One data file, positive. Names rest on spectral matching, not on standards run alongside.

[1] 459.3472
big peaks, above 30% of base peak: m/z 165.0913 [C10H13O2+]
mid-size peaks, 10-30%: m/z 205.1228 [C13H17O2+], 149.0964 [C10H13O+], 81.0701 [C6H9+], 69.0703 [C5H9+]
small peaks, below 10%: m/z 177.0914 [C11H13O2+], 166.0946, 95.0856 [C7H11+], 191.1071 [C12H15O2+], 441.3368 [C29H45O3+ (H2O lost)], 163.1120 [C11H15O+], 109.1014 [C8H13+], 83.0857 [C6H11+], 203.1070 [C13H15O2+], 97.1013 [C7H13+], 199.1123 [C14H15O+], 123.1171, 149.1327, 175.1120, 413.3417, 135.1173, 55.0548, 57.0704, 121.1015, 107.0857
Annotation: Composition C29H47O4+; not identified further. It comes off at 6.7 min.

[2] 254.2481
big peaks, above 30% of base peak: m/z 254.2480 [precursor], 212.2378 [C14H30N+ (C2H2O lost)], 69.0703 [C5H9+ (C11H23NO lost)]
mid-size peaks, 10-30%: m/z 60.0449 [C2H6NO+ (C14H26 lost)], 83.0858 [C6H11+ (C10H21NO lost)], 87.0441, 97.1013 [C7H13+ (C9H19NO lost)], 91.8906, 89.0598, 57.0704 [C4H9+ (C12H23NO lost)], 55.0548 [C4H7+ (C12H25NO lost)], 111.1171 [C8H15+ (C8H17NO lost)], 133.0863, 123.0805 [C8H11O+ (C8H21N lost)], 109.1015 [C8H13+ (C8H19NO lost)]
small peaks, below 10%: m/z 135.1172 [C10H15+ (C6H17NO lost)], 71.0859 [C5H11+ (C11H21NO lost)], 107.0856 [C8H11+ (C8H21NO lost)], 202.8216, 79.0617, 193.9028, 223.0398, 171.2102 [C12H27+ (C4H5NO lost)], 126.9209, 125.1333 [C9H17+ (C7H15NO lost)], 196.9653, 212.2291, 156.1779
Annotation: Composition C16H32NO+; not identified further. It comes off at 6.6 min.
Possible structures (probability): N-(3-hydroxytetradecan-2-yl)acetamide, CCCCCCCCCCCC(O)C(C)NC(C)=O as [M+H-H2O]+ 0.18; N-[(Z)-tetradec-9-enyl]acetamide, CCCCC=CCCCCCCCCNC(C)=O as [M+H]+ 0.14; other 0.68

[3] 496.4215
big peaks, above 30% of base peak: m/z 89.0598, 133.0862, 283.1752 [C12H27O7+]
mid-size peaks, 10-30%: m/z 177.1124
small peaks, below 10%: m/z 284.1792, 71.0859, 57.0704, 134.0894, 90.0631
Annotation: Ion C26H58NO7+, likely [M+NH4]+ of C26H54O7; structure open. It comes off at 6.6 min.
Possible structures for C26H54O7 [M+NH4]+ (probability): 3,6,9,12,15,18-Hexaoxadotriacontan-1-ol, CCCCCCCCCCCCCCOCCOCCOCCOCCOCCOCCO 0.30; CCCCCCCCCCCCC(C)OCCOCCOCCOCCOCCOCCO (in silico) 0.07; other 0.63

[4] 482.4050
big peaks, above 30% of base peak: m/z 89.0598, 133.0862, 57.0704 [C4H9+]
mid-size peaks, 10-30%: m/z 71.0858 [C5H11+], 283.1752 [C12H27O7+ (C13H29N lost)], 85.1013 [C6H13+], 177.1124
small peaks, below 10%: m/z 465.3786 [C25H53O7+ (NH3 lost)], 284.1787, 90.0631, 134.0895, 195.1231
Annotation: Ion C25H56NO7+, likely [M+NH4]+ of C25H52O7; structure open. It comes off at 6.2 min.
Possible structures for C25H52O7 [M+NH4]+ (probability): CCCCCCCCCCCCCOCCOCCOCCOCCOCCOCCO 0.30; CC(C)CCCCCCCCCCOCCOCCOCCOCCOCCOCCO 0.11; other 0.59

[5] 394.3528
big peaks, above 30% of base peak: m/z 89.0598, 195.1232 [C8H19O5+ (C13H29N lost)], 133.0862, 57.0704 [C4H9+], 71.0859 [C5H11+]
mid-size peaks, 10-30%: m/z 377.3263 [C21H45O5+ (NH3 lost)], 85.1013 [C6H13+], 177.1124
small peaks, below 10%: m/z 151.0967 [C6H15O4+], 107.0704 [C4H11O3+], 196.1265, 378.3297, 90.0631
Annotation: Ion C21H48NO5+, likely [M+NH4]+ of C21H44O5; structure open. Likely class: Organooxygen compounds. It comes off at 6.2 min.
Possible structures for C21H44O5 [M+NH4]+ (probability): 2-[2-[2-(2-tridecoxyethoxy)ethoxy]ethoxy]ethanol, CCCCCCCCCCCCCOCCOCCOCCOCCO 0.30; 2-[2-[2-[2-(11-methyldodecoxy)ethoxy]ethoxy]ethoxy]ethanol, CC(C)CCCCCCCCCCOCCOCCOCCOCCO 0.05; other 0.65

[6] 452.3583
big peaks, above 30% of base peak: m/z 103.0391 [C4H7O3+], 89.0598 [C4H9O2+], 133.0863 [C6H13O3+], 253.1284 [C10H21O7+ (C13H29N lost)], 207.1230 [C9H19O5+]
mid-size peaks, 10-30%: m/z 103.0755 [C5H11O2+], 57.0704 [C4H9+], 121.0862 [C5H13O3+], 71.0858 [C5H11+], 87.0443 [C4H7O2+], 131.0706 [C6H11O3+], 235.1179 [C10H19O6+], 85.1014 [C6H13+], 385.1768, 59.0496 [C3H7O+]
small peaks, below 10%: m/z 147.0655 [C6H11O4+], 239.1495 [C10H23O6+], 151.0968 [C6H15O4+], 254.1320, 104.0424, 90.9768, 107.0705, 384.2577, 99.1168, 91.8905, 134.0894
Annotation: Ion C23H50NO7+, likely [M+NH4]+ of C23H46O7; structure open. It comes off at 6.3 min.
Possible structures for C23H46O7 [M+NH4]+ (probability): CCCCCCCCCCCCCOCCOCCOCCOCCOCC(=O)O 0.30; CCCCCCCCCCCCCOC(=O)COCCOCCOCCOCCO 0.18; other 0.52

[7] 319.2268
big peaks, above 30% of base peak: m/z 89.0598, 151.0968
mid-size peaks, 10-30%: m/z 165.0911 [C10H13O2+ (C10H18O lost)], 319.2253 [precursor], 133.0862
small peaks, below 10%: m/z 107.0705 [C4H11O3+], 95.0857 [C7H11+], 71.0859 [C5H11+], 57.0704 [C4H9+], 83.0858 [C6H11+], 91.8906, 166.0947, 205.1224 [C13H17O2+ (C7H14O lost)], 85.1013 [C6H13+], 90.9766, 97.0648, 107.0860, 285.2429, 90.0632, 109.1011, 106.9506, 120.9872, 119.0859
Annotation: Composition C20H31O3+; not identified further. Possibly formed in the source. It comes off at 6.0 min.

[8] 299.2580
big peaks, above 30% of base peak: m/z 57.0704 [C4H9+], 71.0858 [C5H11+], 81.0700 [C6H9+], 141.1277 [C9H17O+ (C9H18O2 lost)], 97.1013 [C7H13+], 83.0856 [C6H11+], 95.0855 [C7H11+], 67.0546 [C5H7+], 123.1170 [C9H15+ (C9H20O3 lost)], 109.1013 [C8H13+ (C10H22O3 lost)], 299.2581 [precursor], 69.0702 [C5H9+]
mid-size peaks, 10-30%: m/z 107.0856 [C8H11+ (C10H24O3 lost)], 245.2266 [C18H29+ (3 H2O lost)], 111.1172 [C8H15+ (C10H20O3 lost)], 133.1015 [C10H13+ (C8H22O3 lost)], 55.0547 [C4H7+], 161.1325 [C12H17+ (C6H18O3 lost)], 263.2373 [C18H31O+ (2 H2O lost)], 79.0544 [C6H7+], 121.1014 [C9H13+ (C9H22O3 lost)], 119.0858 [C9H11+ (C9H24O3 lost)], 135.1170 [C10H15+ (C8H20O3 lost)], 149.1327 [C11H17+ (C7H18O3 lost)], 281.2479 [C18H33O2+ (H2O lost)], 175.1485, 85.1014 [C6H13+], 253.2533 [C17H33O+ (CH2O2 lost)]
Annotation: Composition C18H35O3+; not identified further. Likely class: Fatty Acyls. It comes off at 6.1 min.

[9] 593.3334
big peaks, above 30% of base peak: m/z 301.1548 [C17H21N2O3+], 180.1022 [C10H14NO2+]
mid-size peaks, 10-30%: m/z 302.1585
small peaks, below 10%: m/z 181.1054, 273.1603
Annotation: Composition C33H45N4O6+; not identified further. It comes off at 5.8 min.

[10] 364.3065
big peaks, above 30% of base peak: m/z 103.0391 [C4H7O3+], 87.0442 [C4H7O2+], 71.0859 [C5H11+], 89.0598, 147.0656 [C6H11O4+], 57.0704 [C4H9+], 165.0758 [C6H13O5+ (C13H29N lost)], 107.0704 [C4H11O3+], 119.0705 [C5H11O3+], 85.1013 [C6H13+], 90.9767, 101.0710
mid-size peaks, 10-30%: m/z 103.0754 [C5H11O2+], 83.0856 [C6H11+], 151.0967 [C6H15O4+], 80.9482, 97.1013 [C7H13+], 59.0497 [C3H7O+], 82.9450
small peaks, below 10%: m/z 229.0300, 137.0804 [C5H13O4+], 68.0716, 208.1640, 95.0855 [C7H11+], 166.8963, 133.0858, 348.2204, 63.0534
Annotation: Ion C19H42NO5+, likely [M+NH4]+ of C19H38O5; structure open. It comes off at 6.2 min.
Possible structures for C19H38O5 [M+NH4]+ (probability): 2-[2-(2-tridecoxyethoxy)ethoxy]acetic acid, CCCCCCCCCCCCCOCCOCCOCC(=O)O 0.36; other 0.64

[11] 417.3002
big peaks, above 30% of base peak: m/z 165.0912 [C10H13O2+]
mid-size peaks, 10-30%: m/z 205.1227 [C13H17O2+], 399.2894 [C26H39O3+ (H2O lost)], 149.0963 [C10H13O+], 191.1069 [C12H15O2+], 177.0912 [C11H13O2+], 166.0946
small peaks, below 10%: m/z 81.0701 [C6H9+], 95.0856 [C7H11+], 203.1072 [C13H15O2+], 109.1014 [C8H13+], 175.1120 [C12H15O+], 163.1118 [C11H15O+], 417.3000 [precursor], 199.1123 [C14H15O+], 107.0857 [C8H11+], 69.0703 [C5H9+], 400.2931, 93.0701 [C7H9+], 135.1172 [C10H15+], 83.0858, 201.1279, 219.1382, 149.1325, 163.1483, 121.1014, 89.0598, 189.0913
Annotation: Composition C26H41O4+; not identified further. It comes off at 6.0 min.

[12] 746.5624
big peaks, above 30% of base peak: m/z 89.0598 [C4H9O2+], 133.0862 [C6H13O3+]
mid-size peaks, 10-30%: m/z 57.0704 [C4H9+], 71.0859 [C5H11+], 85.1013 [C6H13+], 87.0442 [C4H7O2+], 177.1124 [C8H17O4+]
small peaks, below 10%: m/z 73.0651 [C4H9O+], 117.0912 [C6H13O2+], 90.0631, 131.0705
Annotation: Ion C37H80NO13+, likely [M+NH4]+ of C37H76O13; structure open. It comes off at 6.1 min.
Possible structures for C37H76O13 [M+NH4]+ (probability): CCCCCCCCCCCCCOCCOCCOCCOCCOCCOCCOCCOCCOCCOCCOCCOCCO 0.30; CC(C)CCCCCCCCCCOCCOCCOCCOCCOCCOCCOCCOCCOCCOCCOCCOCCO 0.06; other 0.64

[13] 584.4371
big peaks, above 30% of base peak: m/z 103.0391 [C4H7O3+], 89.0598 [C4H9O2+], 57.0704 [C4H9+], 71.0858 [C5H11+]
mid-size peaks, 10-30%: m/z 133.0862 [C6H13O3+], 85.1013 [C6H13+], 87.0442 [C4H7O2+], 103.0755 [C5H11O2+]
small peaks, below 10%: m/z 147.0655 [C6H11O4+], 131.0706 [C6H11O3+], 59.0496 [C3H7O+], 117.0912 [C6H13O2+], 177.1125 [C8H17O4+], 104.0425, 147.1020 [C7H15O3+], 73.0650
Annotation: Ion C29H62NO10+, likely [M+NH4]+ of C29H58O10; structure open. It comes off at 6.1 min.
Possible structures for C29H58O10 [M+NH4]+ (probability): CCCCCCCCCCCCCOCCOCCOCCOCCOCCOCCOCCOCC(=O)O 0.50; other 0.50

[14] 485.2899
big peaks, above 30% of base peak: m/z 133.1014 [C10H13+]
mid-size peaks, 10-30%: m/z 91.0543 [C7H7+], 149.0963 [C10H13O+], 134.1047
small peaks, below 10%: m/z 89.0598, 171.1016, 153.0911 [C9H13O2+], 111.0807 [C7H11O+], 57.0705
Annotation: Level 3: C29H40O6 | [M+H]+ | CCCc1ccc(C2OC(C(O)CO)C3OC(c4ccc(CCC)cc4)OC(CCC)C3O2)cc1 or isomer. It comes off at 6.3 min.

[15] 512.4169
big peaks, above 30% of base peak: m/z 89.0598 [C4H9O2+], 133.0863 [C6H13O3+], 327.2016 [C14H31O8+ (C12H27N lost)]
mid-size peaks, 10-30%: m/z 177.1124 [C8H17O4+]
small peaks, below 10%: m/z 328.2047, 134.0896, 57.0704, 90.0632, 87.0442, 71.0858
Annotation: Ion C26H58NO8+, likely [M+NH4]+ of C26H54O8; structure open. It comes off at 5.9 min.
Possible structures for C26H54O8 [M+NH4]+ (probability): Dodecylheptaglycol, CCCCCCCCCCCCOCCOCCOCCOCCOCCOCCOCCO 0.30; CCCCCCCCCCC(C)OCCOCCOCCOCCOCCOCCOCCO (in silico) 0.05; other 0.65

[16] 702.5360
big peaks, above 30% of base peak: m/z 89.0598 [C4H9O2+], 133.0862 [C6H13O3+]
mid-size peaks, 10-30%: m/z 71.0858 [C5H11+], 57.0704 [C4H9+], 85.1013 [C6H13+], 177.1124 [C8H17O4+], 87.0442 [C4H7O2+]
small peaks, below 10%: m/z 73.0651 [C4H9O+], 117.0912 [C6H13O2+], 90.0632, 131.0706
Annotation: Ion C35H76NO12+, likely [M+NH4]+ of C35H72O12; structure open. It comes off at 6.1 min.
Possible structures for C35H72O12 [M+NH4]+ (probability): CCCCCCCCCCCCCOCCOCCOCCOCCOCCOCCOCCOCCOCCOCCOCCO 0.30; CC(C)CCCCCCCCCCOCCOCCOCCOCCOCCOCCOCCOCCOCCOCCOCCO 0.08; other 0.62

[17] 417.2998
big peaks, above 30% of base peak: m/z 111.0806 [C7H11O+], 417.2999 [precursor]
mid-size peaks, 10-30%: m/z 207.1750 [C14H23O+], 165.0914 [C10H13O2+], 123.0806 [C8H11O+], 119.0859 [C9H11+]
small peaks, below 10%: m/z 95.0858 [C7H11+], 112.0838, 90.9768, 349.2107, 193.8962, 135.1171 [C10H15+], 332.7451, 401.2497, 123.1169 [C9H15+], 188.9829, 399.2894 [C26H39O3+ (H2O lost)], 135.0659 [C5H11O4+], 101.1124, 121.1011 [C9H13+], 173.2091, 414.1371, 163.8237, 85.0975, 89.1167
Annotation: Composition C26H41O4+; not identified further. It comes off at 6.7 min.
Possible structures for C26H40O4 [M+H]+ (probability): CC(=O)OCCCCC1(O)CCC2C3CCC4=CC(=O)CC(C)C4(C)C3CCC21C 0.25; C=C1C(=CC=C2CCCC3(C)C2CCC3C(C)CCC(O)C2CO2)CC(O)CC1O 0.23; CCC(=O)OCCCC1(O)CCC2C3CCC4=CC(=O)CC(C)C4(C)C3CCC21C 0.19; other 0.33

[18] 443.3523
big peaks, above 30% of base peak: m/z 165.0912 [C10H13O2+]
mid-size peaks, 10-30%: m/z 179.0705 [C10H11O3+], 443.3546 [precursor], 81.0701 [C6H9+], 69.0702 [C5H9+], 109.1014 [C8H13+], 95.0856 [C7H11+]
small peaks, below 10%: m/z 57.0704 [C4H9+], 89.0598, 91.8924, 90.9767, 55.0547 [C4H7+], 71.0859 [C5H11+], 180.0737, 149.0959 [C10H13O+], 135.1171 [C10H15+], 205.1223 [C13H17O2+], 149.1327 [C11H17+], 166.0945, 123.1169 [C9H15+], 85.1012 [C6H13+], 133.1012 [C10H13+], 97.1013 [C7H13+], 151.0756 [C9H11O2+], 107.0859 [C8H11+], 121.1013 [C9H13+], 301.0276, 316.9968
Annotation: Composition C29H47O3+; not identified further. Likely class: Prenol lipids. It comes off at 6.5 min.
Possible structures (probability): 13'-carboxy-alpha-tocopherol, Cc1c(C)c2c(c(C)c1O)CCC(C)(CCCC(C)CCCC(C)CCCC(C)C(=O)O)O2 as [M+H-H2O]+ 0.14; CC(C)=CCCC(C)=CCCC(C)=CCCC(C)(O)CCc1c(C)c(O)c(C)c(C)c1O as [M+H]+ 0.13; other 0.73

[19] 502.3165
big peaks, above 30% of base peak: m/z 133.1014 [C10H13+]
mid-size peaks, 10-30%: m/z 149.0963 [C10H13O+], 171.1017 [C9H15O3+], 189.1124 [C9H17O4+], 134.1047
small peaks, below 10%: m/z 111.0806, 153.0911 [C9H13O2+], 85.0649 [C5H9O+], 91.0543 [C7H7+], 127.0756, 57.0704, 109.0649 [C7H9O+], 81.0701, 69.0702, 150.0996
Annotation: [M+NH4]+ of C29H40O6; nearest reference CCCc1ccc(C2OC(C(O)CO)C3OC(c4ccc(CCC)cc4)OC(CCC)C3O2)cc1, or a close isomer. It comes off at 6.3 min.

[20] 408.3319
big peaks, above 30% of base peak: m/z 163.0966 [C7H15O4+], 103.0391 [C4H7O3+], 87.0442 [C4H7O2+], 89.0598, 71.0858 [C5H11+], 57.0704 [C4H9+], 209.1022 [C8H17O6+ (C13H29N lost)], 195.1232 [C8H19O5+], 191.0918 [C8H15O5+], 59.0496 [C3H7O+]
mid-size peaks, 10-30%: m/z 85.1013 [C6H13+], 133.0863, 90.9767, 103.0755 [C5H11O2+], 77.0600 [C3H9O2+], 107.0704 [C4H11O3+], 99.0804 [C6H11O+]
small peaks, below 10%: m/z 150.9811, 355.2146, 140.0971, 131.0706 [C6H11O3+], 147.1019 [C7H15O3+], 404.6507, 195.9255, 124.1343, 122.1373, 201.8077, 70.0906
Annotation: Ion C21H46NO6+, likely [M+NH4]+ of C21H42O6; structure open. It comes off at 6.3 min.
Possible structures for C21H42O6 [M+NH4]+ (probability): 2-[2-[2-(2-tridecoxyethoxy)ethoxy]ethoxy]acetic acid, CCCCCCCCCCCCCOCCOCCOCCOCC(=O)O 0.30; other 0.70

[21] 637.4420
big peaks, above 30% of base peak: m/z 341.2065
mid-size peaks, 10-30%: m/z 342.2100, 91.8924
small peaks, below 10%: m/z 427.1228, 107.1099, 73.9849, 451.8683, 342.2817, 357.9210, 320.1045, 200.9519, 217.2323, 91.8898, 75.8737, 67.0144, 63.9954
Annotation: Not annotated. It comes off at 5.9 min.

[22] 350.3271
big peaks, above 30% of base peak: m/z 151.0967 [C6H15O4+ (C13H29N lost)], 89.0598
mid-size peaks, 10-30%: m/z 57.0704 [C4H9+], 85.1013 [C6H13+], 90.9766, 133.0862
small peaks, below 10%: m/z 71.0858 [C5H11+], 152.1002, 95.0856 [C7H11+], 81.0701 [C6H9+], 88.0758, 109.1013 [C8H13+], 135.1170 [C10H15+], 303.6693, 222.1706 [C10H24NO4+ (C9H20 lost)], 240.8085, 124.1318, 62.9169, 206.9263, 70.0514, 97.0648
Annotation: Ion C19H44NO4+, likely [M+NH4]+ of C19H40O4; structure open. It comes off at 6.6 min.
Possible structures for C19H40O4 [M+NH4]+ (probability): 2-[2-(2-tridecoxyethoxy)ethoxy]ethanol, CCCCCCCCCCCCCOCCOCCOCCO 0.50; 2-[2-(2-tridecan-2-yloxyethoxy)ethoxy]ethanol, CCCCCCCCCCCC(C)OCCOCCOCCO 0.09; other 0.41

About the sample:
Organism or sample type: Homo sapiens
Acquired on: Q Exactive
Study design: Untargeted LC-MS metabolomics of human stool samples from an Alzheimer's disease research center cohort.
Material: stool
Dataset: U19 Stanford ADRC Samples
